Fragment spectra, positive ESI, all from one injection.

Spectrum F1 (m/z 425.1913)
strong (>30%): 264.1236 [C14H18NO4+ (C6H11NO4 lost)] 341.1499 [C19H21N2O4+ (CH8O4 lost)] 389.1716 [C20H25N2O6+ (2 H2O lost)]
medium (5-30%): 116.0705 [C5H10NO2+] 120.0804 [C8H10N+] 144.0814 [C10H10N+] 198.0927 202.0856 [C12H12NO2+] 242.1034 [C11H16NO5+ (C9H13NO3 lost)] 246.1116 [C14H16NO3+ (C6H13NO5 lost)] 263.1368 265.1295 342.1536 390.1719
C20H29N2O8+; most likely C20H28N2O8 as [M+H]+. No structure assigned. Class: Carboxylic acids and derivatives. (p = 0.98). It comes off at 212 s.
Possible structures for C20H28N2O8 [M+H]+ (probability): O=C(CNC(Cc1ccccc1)C(=O)N1CCCC1C(=O)O)C(O)C(O)C(O)CO (in silico) (19%); O=C(O)C1CCCN1C(=O)C(Cc1ccccc1)NCC1(O)OC(CO)C(O)C1O (in silico) (4%); other (77%)

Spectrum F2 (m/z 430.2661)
strong (>30%): 86.0969 [C5H12N+] 196.1443 [C10H18N3O+] 197.1278 [C10H17N2O2+] 214.1556 [C10H20N3O2+]
medium (5-30%): 84.0449 [C4H6NO+] 101.0707 [C4H9N2O+] 129.0654 [C5H9N2O2+] 141.0672 152.1079 [C9H14NO+] 169.1318 189.1238 [C8H17N2O3+] 198.1326 224.1390 [C11H18N3O2+] 242.1479
C19H36N5O6+; most likely C19H35N5O6 as [M+H]+. No structure assigned. (p = 0.96). It comes off at 214 s.
Possible structures for C19H35N5O6 [M+H]+ (probability): CC(C)CC(NC(=O)C(N)CCC(N)=O)C(=O)NC(CC(C)C)C(=O)NCC(=O)O (15%); other (85%)

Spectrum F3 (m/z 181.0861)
strong (>30%): 135.0805 [C9H11O+ (CH2O2 lost)]
medium (5-30%): 79.0547 [C6H7+ (C4H6O3 lost)] 91.0546 [C7H7+ (C3H6O3 lost)] 105.0695 [C8H9+ (C2H4O3 lost)] 136.0840
weak (<5%): 107.0492 107.0858 122.0733
Composition C10H13O3+; not identified further. (p = 1.00). It comes off at 222 s.

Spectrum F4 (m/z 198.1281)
strong (>30%): 91.0542 [C7H7+ (C7H9N lost)]
medium (5-30%): 92.0568 93.0328 135.0444 139.0396
weak (<5%): 111.0440
Composition C14H16N+; not identified further. (p = 0.99). It comes off at 235 s.

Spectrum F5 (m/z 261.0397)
strong (>30%): 171.0440 [C11H7O2+ (C2H2O4 lost)] 199.0393 [C12H7O3+ (CH2O3 lost)] 215.0343 [C12H7O4+ (CH2O2 lost)] 243.0286 [C13H7O5+ (H2O lost)] 261.0385 [C13H9O6+ precursor]
medium (5-30%): 115.0549 [C9H7+ (C4H2O6 lost)] 159.0441 [C10H7O2+ (C3H2O4 lost)] 172.0477 187.0396 [C11H7O3+ (C2H2O3 lost)] 200.0437 203.0341 [C11H7O4+ (C2H2O2 lost)] 216.0392
weak (<5%): 131.0501 244.0324
C13H9O6+; most likely C13H8O6 as [M+H]+. No structure assigned. (p = 0.96). It comes off at 238 s.
Possible structures for C13H8O6 [M+H]+ (probability): Urolithin D, O=c1oc2c(O)c(O)ccc2c2cc(O)c(O)cc12 (36%); 6-(2-carboxyethenyl)-4-oxochromene-2-carboxylic acid, O=C(O)C=Cc1ccc2oc(C(=O)O)cc(=O)c2c1 (3%); other (61%)

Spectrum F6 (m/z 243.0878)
strong (>30%): 170.0708 [C10H8N3+ (C2H3NO2 lost)] 172.0870 [C10H10N3+ (C2HNO2 lost)] 198.0661 [C11H8N3O+ (CH3NO lost)] 216.0778 [C11H10N3O2+ (HCN lost)] 243.0891 [C12H11N4O2+ precursor]
medium (5-30%): 118.0647 [C8H8N+ (C4H3N3O2 lost)] 130.0661 [C9H8N+ (C3H3N3O2 lost)] 145.0763 [C9H9N2+ (C3H2N2O2 lost)] 157.0633 173.0889 190.0997 199.0709 200.0815 [C11H10N3O+ (HNCO lost)] 217.0783
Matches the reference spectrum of lumichrome. Formula C12H10N4O2, ion [M+H]+, structure Cc1cc2nc3[nH]c(=O)[nH]c(=O)c3nc2cc1C. (Pteridines and derivatives). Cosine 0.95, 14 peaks. It comes off at 256 s.

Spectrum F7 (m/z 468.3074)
strong (>30%): 156.0770 [C6H10N3O2+] 468.3068 [C24H42N3O6+ precursor]
medium (5-30%): 110.0708 [C5H8N3+] 422.3026 [C23H40N3O4+ (CH2O2 lost)] 423.3019
weak (<5%): 109.1005 [C8H13+] 112.0885 125.0953 [C8H13O+] 155.1065 [C9H15O2+] 157.0792 188.0750 199.1808 [C11H23N2O+] 277.2143 424.3128
C24H42N3O6+; most likely C24H41N3O6 as [M+H]+. No structure assigned. (p = 0.94). It comes off at 263 s.

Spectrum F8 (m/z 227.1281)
strong (>30%): 123.0803 [C8H11O+ (C4H8O3 lost)] 149.0962 [C10H13O+ (C2H6O3 lost)] 163.1116 [C11H15O+ (CH2O2 + H2O lost)]
medium (5-30%): 93.0696 [C7H9+ (C5H10O4 lost)] 105.0698 [C8H9+ (C4H10O4 lost)] 107.0854 [C8H11+ (C4H8O4 lost)] 121.1013 [C9H13+ (C3H6O4 lost)] 124.0838 135.0811 [C9H11O+ (C3H8O3 lost)] 148.0884 150.1002 164.1159 209.1171 [C12H17O3+ (H2O lost)]
weak (<5%): 91.0546 [C7H7+ (C5H12O4 lost)]
C12H19O4+; most likely C12H18O4 as [M+H]+. No structure assigned. (p = 0.79). It comes off at 282 s.
Possible structures for C12H18O4 [M+H]+ (probability): 12-hydroxyjasmonic acid, O=C(O)CC1CCC(=O)C1CC=CCCO (10%); Cc1c(CCC(=O)O)oc(CC(C)O)c1C (in silico) (3%); other (87%)

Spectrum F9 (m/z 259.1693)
strong (>30%): 130.0777 [C10H10+•] 143.0857 [C11H11+ (C6H12O2 lost)] 145.1015 [C11H13+ (C6H10O2 lost)] 157.1013 [C12H13+ (C5H10O2 lost)] 159.1156 171.1170 [C13H15+ (C4H8O2 lost)]
medium (5-30%): 105.0703 [C8H9+ (C9H14O2 lost)] 117.0715 129.0695 [C10H9+ (C7H14O2 lost)] 131.0851 [C10H11+ (C7H12O2 lost)] 156.0929 [C12H12+•] 158.1070 199.1486 [C15H19+ (C2H4O2 lost)] 259.1704 [C17H23O2+ precursor]
Composition C17H23O2+; not identified further. (p = 1.00). It comes off at 289 s.

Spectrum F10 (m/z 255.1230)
strong (>30%): 135.0801 [C9H11O+ (C4H8O4 lost)] 149.0966 [C10H13O+ (C3H6O4 lost)] 195.1017 [C11H15O3+ (C2H4O2 lost)]
medium (5-30%): 79.0541 [C6H7+ (C7H12O5 lost)] 107.0862 [C8H11+ (C5H8O5 lost)] 121.0636 131.0855 [C10H11+ (C3H8O5 lost)] 136.0816 147.0827 150.0981 163.1126 [C11H15O+ (C2H4O4 lost)] 177.0921 191.1079 196.1057
C13H19O5+; most likely C13H18O5 as [M+H]+. No structure assigned. (p = 0.92). It comes off at 293 s.
Possible structures for C13H18O5 [M+H]+ (probability): 3,4-dimethyl-5-carboxyethyl-2-furanbutanoic acid, Cc1c(CCCC(=O)O)oc(CCC(=O)O)c1C (26%); 4-methyl-5-carboxyethyl-2-furanpentanoic acid, Cc1cc(CCCCC(=O)O)oc1CCC(=O)O (11%); CC1CCC2CC(=O)OC3OC4CCC1C23OO4 (9%); CC12CCC3CCCC4CC(=O)OC(O1)C34OO2 (5%); CC12OCCC3(CCCC4CC(=O)OCC43O1)O2 (4%); other (45%)

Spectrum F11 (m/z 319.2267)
strong (>30%): 133.1013 [C10H13+ (C10H18O3 lost)]
medium (5-30%): 105.0709 [C8H9+] 134.1064 159.1162 [C12H15+ (C8H16O3 lost)] 163.1134 173.1326 [C13H17+ (C7H14O3 lost)] 319.2263 [C20H31O3+ precursor]
weak (<5%): 119.0849 [C9H11+] 131.0848 143.0847 [C11H11+ (C9H20O3 lost)] 145.1025 171.1139 187.1114 189.1281
Composition C20H31O3+; not identified further. (p = 1.00). It comes off at 300 s.

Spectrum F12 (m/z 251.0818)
strong (>30%): 251.0809 [C15H11N2O2+ precursor]
medium (5-30%): 221.0714 [C14H9N2O+ (CH2O lost)] 222.0790 [C14H10N2O+•] 223.0867 [C14H11N2O+ (CO lost)]
weak (<5%): 168.0814 [C12H10N+ (C3HNO2 lost)] 182.0601 [C12H8NO+ (C3H3NO lost)] 194.0820 195.0918 [C13H11N2+ (C2O2 lost)] 196.0744 205.0757 [C14H9N2+ (CH2O2 lost)] 206.0845 [C14H10N2+•] 224.0903 233.0704 [C15H9N2O+ (H2O lost)] 234.0791 [C15H10N2O+•]
C15H11N2O2+; most likely C15H10N2O2 as [M+H]+. No structure assigned. (p = 0.83). It comes off at 315 s.
Possible structures for C15H10N2O2 [M+H]+ (probability): O=c1c(CO)cc2nccc3c4ccccc4n1c23 (21%); other (79%)

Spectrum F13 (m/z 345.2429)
strong (>30%): 105.0693 [C8H9+] 121.1016 [C9H13+]
medium (5-30%): 107.0865 [C8H11+] 119.0845 133.1010 [C10H13+] 135.1162 [C10H15+] 147.1171 [C11H15+ (C11H18O3 lost)] 161.1329 [C12H17+ (C10H16O3 lost)] 179.1427 [C12H19O+ (C10H14O2 lost)] 189.1271 [C13H17O+ (C9H16O2 lost)] 197.1343 207.1392 240.2321 345.2409 [C22H33O3+ precursor]
Composition C22H33O3+; not identified further. (p = 0.99). It comes off at 320 s.

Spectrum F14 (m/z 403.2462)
strong (>30%): 403.2457 [C22H36NaO5+ precursor]
medium (5-30%): 385.2353 [C22H34NaO4+ (H2O lost)] 401.2352
weak (<5%): 135.1203 163.1105 386.2400
C22H36NaO5+; most likely C22H36O5 as [M+Na]+. No structure assigned. (p = 0.92). It comes off at 321 s.
Possible structures for C22H36O5 [M+Na]+ (probability): Limaprost, CCCCC(C)CC(O)C=CC1C(O)CC(=O)C1CCCCC=CC(=O)O (38%); 16,16-dimethyl Prostaglandin E2, CCCCC(C)(C)C(O)C=CC1C(O)CC(=O)C1CC=CCCCC(=O)O (18%); 1a,1b-dihomo-PGE2 (LMFA03010155), CCCCCC(O)C=CC1C(O)CC(=O)C1CC=CCCCCCC(=O)O (7%); CCCCCC(O)C=CC1C(CC=CCCCC(=O)O)C(=O)C(C)(C)C1O (6%); 16,16-dimethyl-PGD2, CCCCC(C)(C)C(O)C=CC1C(=O)CC(O)C1CC=CCCCC(=O)O (4%); other (27%)

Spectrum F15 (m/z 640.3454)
strong (>30%): 188.0915 [C8H14NO4+] 337.2740 [C21H37O3+] 556.3027 [C28H47NO8P+ (CH8O4 lost)]
medium (5-30%): 122.0600 [C7H8NO+] 140.0716 [C7H10NO2+] 152.0695 170.0808 [C8H12NO3+] 189.0955 206.1022 [C8H16NO5+] 220.0384 294.0739 [C10H17NO7P+] 338.2777 538.2947 [C28H45NO7P+ (CH10O5 lost)] 557.3096 [C25H50O11P+ (C4H5NO lost)]
C29H55NO12P+; most likely C29H54NO12P as [M+H]+. No structure assigned. Class: Glycerophospholipids. (p = 0.98). It comes off at 368 s.
Possible structures for C29H54NO12P [M+H]+ (probability): CCCCCC=CCC=CCCCCCCCC(=O)OCC(O)COP(=O)(O)OCCNCC1(O)OCC(O)C(O)C1O (44%); CCCCCC=CCC=CCCCCCCCC(=O)OC(CO)COP(=O)(O)OCCNCC1(O)OCC(O)C(O)C1O (27%); Hexosyl LPE 18:2, CCCCCC=CCC=CCCCCCCCC(=O)OC(CO)COP(=O)(O)OCCNC1OC(CO)C(O)C(O)C1O (6%); other (23%)

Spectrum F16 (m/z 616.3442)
strong (>30%): 188.0922 [C8H14NO4+] 313.2749 [C19H37O3+]
medium (5-30%): 140.0702 [C7H10NO2+] 152.0692 170.0822 [C8H12NO3+] 206.1003 294.0722 314.2769 459.3500 514.2918 [C26H45NO7P+ (CH10O5 lost)] 532.3060 533.3084 540.0048 558.0117
C27H55NO12P+; most likely C27H54NO12P as [M+H]+. No structure assigned. Class: Glycerophospholipids. (p = 0.90). It comes off at 379 s.
Possible structures for C27H54NO12P [M+H]+ (probability): CCCCCCCCCCCCCCCC(=O)OCC(O)COP(=O)(O)OCCNCC1(O)OCC(O)C(O)C1O (41%); CCCCCCCCCCCCCCCC(=O)OC(CO)COP(=O)(O)OCCNCC1(O)OCC(O)C(O)C1O (13%); other (46%)

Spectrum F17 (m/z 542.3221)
strong (>30%): 104.1072 [C5H14NO+] 483.2491 [C23H41NaO7P+ (C3H9N lost)] 484.2528
medium (5-30%): 86.0967 [C5H12N+] 146.9821 [C2H5NaO4P+] 184.0740 337.2742 [C21H37O3+] 485.2537 542.3213 [C26H50NNaO7P+ precursor]
weak (<5%): 105.1103 338.2782 439.2206 487.2904
C26H50NNaO7P+; most likely C26H50NO7P as [M+Na]+. No structure assigned. Class: Glycerophospholipids. (p = 0.99). It comes off at 383 s.

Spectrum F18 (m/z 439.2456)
strong (>30%): 155.0109 [C3H8O5P+] 285.2440
medium (5-30%): 85.1009 [C6H13+] 98.9835 [H4O4P+] 109.1003 [C8H13+] 123.1171 [C9H15+] 211.2062 [C14H27O+] 286.2489 437.1988
Composition C20H40O8P+; not identified further. Class: Glycerophospholipids. (p = 0.97). It comes off at 391 s.

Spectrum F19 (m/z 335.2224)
strong (>30%): 81.0698 [C6H9+] 91.0544 [C7H7+] 105.0697 [C8H9+] 119.0857 [C9H11+] 131.0855 [C10H11+] 133.1013 [C10H13+] 135.0439 [C8H7O2+] 145.1012 [C11H13+ (C9H18O4 lost)] 159.0806 [C11H11O+ (C9H20O3 lost)] 159.1172 [C12H15+ (C8H16O4 lost)] 177.0911 [C11H13O2+ (C9H18O2 lost)] 197.1319 231.1379 [C15H19O2+ (C5H12O2 lost)] 271.2065 [C19H27O+ (CH2O2 + H2O lost)]
Composition C20H31O4+; not identified further. (p = 1.00). It comes off at 402 s.

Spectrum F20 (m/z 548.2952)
strong (>30%): 104.1065 [C5H14NO+] 184.0726 461.2629 [C21H43NaO7P+ (C3H5NO2 lost)]
medium (5-30%): 125.0007 195.0001 207.9987 [C3H8NNaO6P+] 313.2725 341.3073 342.3061 443.2587 462.2654 487.2836 488.2916 548.2941 [C24H48NNaO9P+ precursor]
Composition C24H48NNaO9P+; not identified further. Class: Glycerophospholipids. (p = 0.93). It comes off at 448 s.

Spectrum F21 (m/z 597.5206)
strong (>30%): 115.0865 [C5H11N2O+] 351.3007 [C21H39N2O2+] 369.3113 [C21H41N2O3+] 597.5203
medium (5-30%): 116.0709 [C5H10NO2+] 116.0891 133.0977 [C5H13N2O2+] 237.2228 333.2901 343.2947 [C19H39N2O3+] 352.2874 353.2915 370.3132 387.3229 [C21H43N2O4+]
C35H69N2O5+; most likely C35H68N2O5 as [M+H]+. No structure assigned. Class: Carboxylic acids and derivatives. (p = 0.98). It comes off at 501 s.
Possible structures for C35H68N2O5 [M+H]+ (probability): CCCCCCCCCCCCCC(=O)OC(CCCCCCCCCCCCC)CC(=O)NC(CCCN)C(=O)O (in silico) (16%); other (84%)

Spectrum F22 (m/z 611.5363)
strong (>30%): 115.0866 [C5H11N2O+] 351.3015 [C21H39N2O2+] 369.3106 [C21H41N2O3+] 611.5338 [C36H71N2O5+ precursor]
medium (5-30%): 116.0706 [C5H10NO2+] 116.0887 237.2227 333.2921 352.2889 357.3112 [C20H41N2O3+] 365.3151 [C22H41N2O2+] 370.3145 387.3243 609.2717
C36H71N2O5+; most likely C36H70N2O5 as [M+H]+. No structure assigned. Class: Carboxylic acids and derivatives. (p = 0.97). It comes off at 511 s.
Possible structures for C36H70N2O5 [M+H]+ (probability): CCCCCCCCCCCCCC(CC(=O)NC(CCCN)C(=O)O)OC(=O)CCCCCCCCCCCC(C)C (in silico) (8%); CCCCCCCCCCCCCCC(=O)OC(CCCCCCCCCCCCC)CC(=O)NC(CCCN)C(=O)O (in silico) (3%); CC(C)CCCCCCCCCCCC(=O)OC(CCCCCCCCCCC(C)C)CC(=O)NC(CCCN)C(=O)O (in silico) (3%); other (86%)

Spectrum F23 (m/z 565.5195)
strong (>30%): 135.1169 [C10H15+] 247.2415 [C18H31+] 265.2536 [C18H33O+]
medium (5-30%): 81.0701 [C6H9+] 83.0857 [C6H11+] 95.0859 [C7H11+] 97.1017 [C7H13+] 121.1024 139.1126 [C9H15O+] 149.1324 [C11H17+] 163.1488 [C12H19+] 177.1626 266.2578 529.4997 [C36H65O2+ (2 H2O lost)]
Composition C36H69O4+; not identified further. Class: Fatty Acyls. (p = 1.00). It comes off at 526 s.

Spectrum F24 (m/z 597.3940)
strong (>30%): 119.0853 [C9H11+] 147.1173 [C11H15+] 173.1330 [C13H17+]
medium (5-30%): 131.0854 [C10H11+] 133.1031 135.0807 [C9H11O+] 135.1172 [C10H15+] 145.1006 [C11H13+] 157.1003 [C12H13+] 159.1155 161.1329 [C12H17+] 171.1152 201.1272 [C14H17O+] 209.1321 [C16H17+]
Composition C40H53O4+; not identified further. Class: Prenol lipids. (p = 1.00). It comes off at 568 s.

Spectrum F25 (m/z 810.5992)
strong (>30%): 184.0736 [C5H15NO4P+]
medium (5-30%): 185.0777
weak (<5%): 124.9999
PC 38:4, C46H84NO8P, [M+H]+; phosphatidylcholine by its class-specific fragments. Only the total of carbons and double bonds is known. It comes off at 574 s.

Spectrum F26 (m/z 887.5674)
strong (>30%): 341.3062 [C21H41O3+] 627.5352 [C41H71O4+] 628.5394
medium (5-30%): 184.0733 203.1805 [C15H23+] 269.2283 283.0200 305.9828 342.3103 629.5423
weak (<5%): 267.2676 816.5939 884.6021 885.6141
C47H84O13P+; most likely C47H83O13P as [M+H]+. No structure assigned. Class: Glycerophospholipids. (p = 0.97). It comes off at 587 s.

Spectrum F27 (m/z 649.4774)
strong (>30%): 649.4771 [C35H66N2NaO7+ precursor]
medium (5-30%): 421.2689 [C21H38N2NaO5+] 562.4452 631.4661 [C35H64N2NaO6+ (H2O lost)]
weak (<5%): 128.0321 [C3H7NNaO3+] 334.2369 [C20H32NO3+] 403.2570 [C21H36N2NaO4+] 407.2538 422.2721 516.4405 544.4355 563.4476 587.4777 [C34H64N2NaO4+ (CH2O3 lost)] 632.4641
C35H66N2NaO7+; most likely C35H66N2O7 as [M+Na]+. No structure assigned. Class: Carboxylic acids and derivatives. (p = 0.98). It comes off at 609 s.
Possible structures for C35H66N2O7 [M+Na]+ (probability): CCCCCCCCCCCCCCC(=O)OC(CCCCCCC)CCCCCCC(=O)NCC(=O)NC(CO)C(=O)O (9%); CC(C)CCCCCCCCCCCC(=O)OC(CCCCCCCCCC(C)C)CC(=O)NCC(=O)NC(CO)C(=O)O (in silico) (7%); NAGlySer 14:0/16:0, CCCCCCCCCCCCCC(=O)OC(CCCCCCCC)CCCCCCC(=O)NCC(=O)NC(CO)C(=O)O (7%); CC(C)CCCCCCCCCCC(=O)OC(CCCCCCCCCCC(C)C)CC(=O)NCC(=O)NC(CO)C(=O)O (in silico) (5%); other (72%)

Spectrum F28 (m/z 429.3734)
strong (>30%): 165.0912 [C10H13O2+]
medium (5-30%): 137.0967 [C9H13O+] 149.0950 163.1115 [C11H15O+] 166.0947 175.1119 [C12H15O+] 177.0915 [C11H13O2+] 191.1070 [C12H15O2+] 205.1228 [C13H17O2+] 219.1380 [C14H19O2+] 429.3742 [C29H49O2+ precursor]
weak (<5%): 90.9771 158.9642 233.1556
Composition C29H49O2+; not identified further. Class: Prenol lipids. (p = 0.98). It comes off at 631 s.
Possible structures for C29H48O2 [M+H]+ (probability): Cc1c(C)c2c(c(C)c1O)CCC(C)(C=CCC(C)CCCC(C)CCCC(C)C)O2 (26%); other (74%)

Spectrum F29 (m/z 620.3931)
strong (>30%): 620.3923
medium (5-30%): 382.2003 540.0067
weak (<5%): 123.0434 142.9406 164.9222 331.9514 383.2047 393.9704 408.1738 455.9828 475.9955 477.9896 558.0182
Not annotated. It comes off at 668 s.

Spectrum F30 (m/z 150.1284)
strong (>30%): 96.0807 [C6H10N+ (C4H6 lost)] 98.0830 107.0727 [C7H9N+•] 120.0811 [C8H10N+ (C2H6 lost)] 122.0971 [C8H12N+ (C2H4 lost)] 125.1079 150.1308
Composition C10H16N+; not identified further. (p = 1.00). It comes off at 733 s.

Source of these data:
Organism or sample type: Kyphosus
MS platform: maXis
Method: polar C18, ESI positive, DDA, maXis HD
Material: gut digesta
Extract: 50% MeOH/H2O
Gut section: hindgut 1
Title: Fishgut Samples from Kona June 2019
Accession: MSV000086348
